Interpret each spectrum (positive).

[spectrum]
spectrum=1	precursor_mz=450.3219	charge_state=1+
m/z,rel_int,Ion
415.304,27,
414.300,100,C26H40NO3+ (loss of 2 H2O)
409.162,14,
339.268,26,C24H35O+ (loss of C2H9NO4)
321.258,22,C24H33+ (loss of C2H11NO5)
229.195,10,C17H25+
229.158,10,C16H21O+
216.183,10,
215.179,19,C16H23+
211.149,11,C16H19+
201.165,16,C15H21+
189.164,10,C14H21+
187.149,12,C14H19+
161.133,13,C12H17+
159.117,15,C12H15+
158.081,10,C7H12NO3+
147.117,18,C11H15+
135.117,19,C10H15+
133.101,12,C10H13+
121.102,17,C9H13+
95.086,15,C7H11+
76.040,28,C2H6NO2+
Annotation: C26H43NO5, [M+H]+: Glycoursodeoxycholic acid or an isomer (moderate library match). CC(CCC(=O)NCC(=O)O)C1CCC2C3C(O)CC4CC(O)CCC4(C)C3CCC12C Could also be glycodeoxycholic acid (CC(CCC(=O)NCC(=O)O)C1CCC2C3CCC4CC(O)CCC4(C)C3CC(O)C12C). Belongs to Steroids and steroid derivatives. RT 4.4 min.

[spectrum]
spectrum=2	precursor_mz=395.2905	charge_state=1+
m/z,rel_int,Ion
395.290,20,precursor
378.283,19,
377.280,47,C22H37N2O3+ (loss of H2O)
359.269,37,C22H35N2O2+ (loss of 2 H2O)
331.247,11,
330.243,17,C21H32NO2+ (loss of CH7NO2)
273.161,11,
226.107,20,C11H16NO4+ (loss of C11H23N)
180.102,14,C10H14NO2+
180.066,30,C9H10NO3+
175.076,10,C11H11O2+
173.132,10,C13H17+
151.076,11,C9H11O2+
131.086,10,C10H11+
109.101,9,C8H13+
99.081,10,C6H11O+
91.890,14,
88.076,10,C4H10NO+
87.092,54,C4H11N2+
81.070,15,C6H9+
70.065,100,C4H8N+
67.055,18,C5H7+
Annotation: Ion formula C22H39N2O4+; adduct and structure open. RT 3.8 min.

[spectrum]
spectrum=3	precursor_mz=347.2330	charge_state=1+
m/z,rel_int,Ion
347.233,100,precursor
331.210,2,
330.207,6,C20H28NO3+ (loss of NH3)
329.222,2,C20H29N2O2+ (loss of H2O)
304.227,2,C19H30NO2+ (loss of HNCO)
287.211,5,C18H27N2O+ (loss of C2H4O2)
270.185,3,C18H24NO+ (loss of C2H7NO2)
244.206,2,C17H26N+ (loss of C3H5NO3)
221.092,15,C11H13N2O3+ (loss of C9H18)
218.081,12,C12H12NO3+ (loss of C8H19N)
209.092,2,C10H13N2O3+ (loss of C10H18)
208.084,2,C10H12N2O3+•
192.066,9,C10H10NO3+ (loss of C10H21N)
175.087,4,C10H11N2O+ (loss of C10H20O2)
174.055,2,C10H8NO2+ (loss of C10H23NO)
161.071,2,C9H9N2O+ (loss of C11H22O2)
149.071,9,C8H9N2O+ (loss of C12H22O2)
136.063,2,C7H8N2O+•
130.065,5,C9H8N+
123.055,2,C6H7N2O+
113.060,5,C6H9O2+
80.948,3,
Annotation: C20H31N2O3+; most likely C20H30N2O3 as [M+H]+. No structure assigned. RT 4.3 min.

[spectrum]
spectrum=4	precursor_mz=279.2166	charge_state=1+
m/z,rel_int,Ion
279.218,8,precursor
216.950,8,
195.123,14,C8H19O5+ (loss of C6H12)
173.133,8,
149.023,15,
147.117,7,C11H15+ (loss of C3H16O5)
137.133,11,C10H17+ (loss of C4H14O5)
135.117,8,C10H15+ (loss of C4H16O5)
133.086,26,C6H13O3+ (loss of C8H18O2)
123.117,9,C9H15+ (loss of C5H16O5)
109.101,19,C8H13+ (loss of C6H18O5)
95.086,46,C7H11+ (loss of C7H20O5)
93.070,11,C7H9+ (loss of C7H22O5)
90.977,14,
89.060,100,C4H9O2+ (loss of C10H22O3)
85.101,54,C6H13+ (loss of C8H18O5)
82.945,12,
81.070,42,C6H9+ (loss of C8H22O5)
80.948,44,
69.070,12,C5H9+
67.055,28,C5H7+
64.978,7,
Annotation: C14H31O5+; most likely C14H30O5 as [M+H]+. No structure assigned. Class: Organooxygen compounds. RT 4.0 min.
Possible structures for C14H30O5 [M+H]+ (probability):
2-[2-[2-(2-hexoxyethoxy)ethoxy]ethoxy]ethanol, CCCCCCOCCOCCOCCOCCO (in silico) (8%)
2-[2-[2-[2-(4-methylpentoxy)ethoxy]ethoxy]ethoxy]ethanol, CC(C)CCCOCCOCCOCCOCCO (8%)
2-[2-[2-[2-(3-methylpentoxy)ethoxy]ethoxy]ethoxy]ethanol, CCC(C)CCOCCOCCOCCOCCO (3%)
other (81%)

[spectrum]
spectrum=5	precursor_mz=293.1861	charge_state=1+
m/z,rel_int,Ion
293.186,6,precursor
275.175,4,
231.142,5,
169.105,10,
168.102,100,C9H14NO2+ (loss of C7H11NO)
158.964,19,
151.095,3,
150.091,13,C9H12NO+ (loss of C7H13NO2)
126.091,7,C7H12NO+ (loss of C9H13NO2)
109.084,3,
108.081,31,C7H10N+ (loss of C9H15NO3)
90.977,33,
83.086,5,C6H11+
81.070,2,
80.948,3,
55.055,3,
Annotation: Ion formula C16H25N2O3+; adduct and structure open. RT 3.6 min.

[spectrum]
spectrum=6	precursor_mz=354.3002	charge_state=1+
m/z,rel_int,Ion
354.301,7,precursor
337.293,19,
336.290,100,C21H38NO2+ (loss of H2O)
278.248,13,C18H32NO+ (loss of C3H8O2)
237.241,6,
236.237,21,C16H30N+ (loss of C5H10O3)
159.117,8,C12H15+ (loss of C9H25NO3)
147.117,7,C11H15+
135.117,9,C10H15+
121.101,11,C9H13+
107.085,6,C8H11+
100.076,9,C5H10NO+
95.085,17,C7H11+
93.070,7,C7H9+
91.888,8,
90.976,7,
83.049,45,C5H7O+
82.945,7,
81.070,24,C6H9+
69.070,7,C5H9+
67.055,15,C5H7+
60.045,12,C2H6NO+
Annotation: C21H40NO3+; most likely C21H39NO3 as [M+H]+. No structure assigned. RT 4.3 min.

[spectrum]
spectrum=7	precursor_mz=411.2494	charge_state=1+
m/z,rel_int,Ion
287.168,8,
286.165,43,C14H24NO5+ (loss of C7H11NO)
269.157,12,
268.154,100,C14H22NO4+ (loss of C7H13NO2)
241.126,4,
240.123,30,C12H18NO4+ (loss of C9H17NO2)
238.144,9,C13H20NO3+ (loss of C8H15NO3)
223.116,5,
222.112,36,C12H16NO3+ (loss of C9H19NO3)
210.113,7,C11H16NO3+
208.097,4,
194.082,18,C10H12NO3+
180.102,14,C10H14NO2+
176.071,9,C10H10NO2+
166.086,14,C9H12NO2+
165.074,3,
164.071,41,C9H10NO2+
152.071,4,
148.076,10,C9H10NO+
126.092,5,C7H12NO+
83.086,4,C6H11+
55.055,3,
Annotation: C21H35N2O6+; most likely C21H34N2O6 as [M+H]+. No structure assigned. RT 3.8 min.

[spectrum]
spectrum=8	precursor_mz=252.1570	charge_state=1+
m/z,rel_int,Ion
252.157,100,precursor
235.038,5,
197.124,6,
177.182,5,
175.112,6,C12H15O+ (loss of H8NNaO2)
170.884,6,
165.089,12,C8H14NaO2+ (loss of C4H9NO)
164.972,5,
123.080,6,C8H11O+ (loss of C4H12NNaO2)
115.075,6,C6H11O2+ (loss of C6H12NNaO)
108.074,4,
107.086,6,C8H11+ (loss of C4H12NNaO3)
81.070,7,C6H9+ (loss of C6H14NNaO3)
80.948,6,
72.961,5,
59.050,7,C3H7O+ (loss of C9H16NNaO2)
58.946,4,
Annotation: C12H23NNaO3+; most likely C12H23NO3 as [M+Na]+. No structure assigned. Class: Fatty Acyls. Another ion of the same compound would help confirm this. RT 3.5 min.

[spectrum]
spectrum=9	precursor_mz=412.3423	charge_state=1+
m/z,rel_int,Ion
360.298,10,
359.295,41,C24H39O2+ (loss of 2 H2O + NH3)
342.288,26,
341.284,100,C24H37O+ (loss of H9NO3)
271.227,6,C16H31O3+ (loss of C8H15NO)
241.195,8,
231.174,6,
227.180,6,
213.164,10,C16H21+ (loss of C8H25NO4)
197.239,5,
193.869,5,
145.101,11,C11H13+
121.101,6,C9H13+
119.086,5,C9H11+
118.050,10,
109.101,9,C8H13+
105.070,8,C8H9+
95.086,11,C7H11+
93.070,7,C7H9+
85.065,28,C5H9O+
84.081,5,
81.070,9,C6H9+
Annotation: Ion formula C24H46NO4+; adduct and structure open. Class: Steroids and steroid derivatives. RT 4.4 min.

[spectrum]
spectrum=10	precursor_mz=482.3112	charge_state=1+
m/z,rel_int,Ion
431.279,23,
429.263,20,C26H37O5+ (loss of 2 H2O + NH3)
379.211,25,C21H31O6+ (loss of C5H13NO)
362.204,22,
361.201,88,
344.194,22,
343.190,62,
325.179,22,
302.183,19,
301.179,78,
283.169,31,
251.179,18,C19H23+
223.132,32,C13H19O3+
205.123,19,C13H17O2+
147.117,20,C11H15+
145.102,21,C11H13+
139.076,39,C8H11O2+
121.101,100,C9H13+
107.086,24,C8H11+
95.085,35,C7H11+
93.070,22,C7H9+
85.065,24,C5H9O+
Annotation: C26H44NO7+; most likely C26H40O7 as [M+NH4]+. No structure assigned. RT 3.4 min.

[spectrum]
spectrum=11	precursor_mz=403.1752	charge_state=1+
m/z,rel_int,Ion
283.118,3,
265.107,6,C14H17O5+ (loss of C8H10O2)
147.065,2,
129.055,4,C6H9O3+
121.065,7,C8H9O+
120.053,10,
119.049,100,C8H7O+
111.044,3,
105.070,14,C8H9+
83.049,3,
69.034,7,C4H5O+
Annotation: C22H27O7+; most likely C22H26O7 as [M+H]+. No structure assigned. Class: Benzene and substituted derivatives. RT 4.3 min.
Possible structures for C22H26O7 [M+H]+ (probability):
Cc1ccc(C2OC3COC(c4ccc(CO)cc4)OC3C(C(O)CO)O2)cc1 (in silico) (6%)
Cc1ccc(C2OCC3OC(c4ccc(CO)cc4)OC(C(O)CO)C3O2)cc1 (in silico) (4%)
Cc1ccc(C(=O)OCC(O)C(O)C(O)C2COC(c3ccc(C)cc3)O2)cc1 (in silico) (4%)
other (86%)

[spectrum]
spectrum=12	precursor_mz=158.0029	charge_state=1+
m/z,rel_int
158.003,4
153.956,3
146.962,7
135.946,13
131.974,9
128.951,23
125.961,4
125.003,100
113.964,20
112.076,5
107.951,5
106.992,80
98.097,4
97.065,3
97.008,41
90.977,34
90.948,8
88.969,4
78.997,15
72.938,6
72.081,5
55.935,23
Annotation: No confident match or formula. RT 3.7 min.

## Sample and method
Organism or sample type: Homo sapiens
MS platform: Q Exactive
Preparation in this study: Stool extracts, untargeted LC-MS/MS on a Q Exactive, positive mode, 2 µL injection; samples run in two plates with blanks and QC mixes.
Method: positive mode, Q Exactive
Material: stool
Clinical group: schizophrenia
Data set: Schizophrenia and aging study
Repository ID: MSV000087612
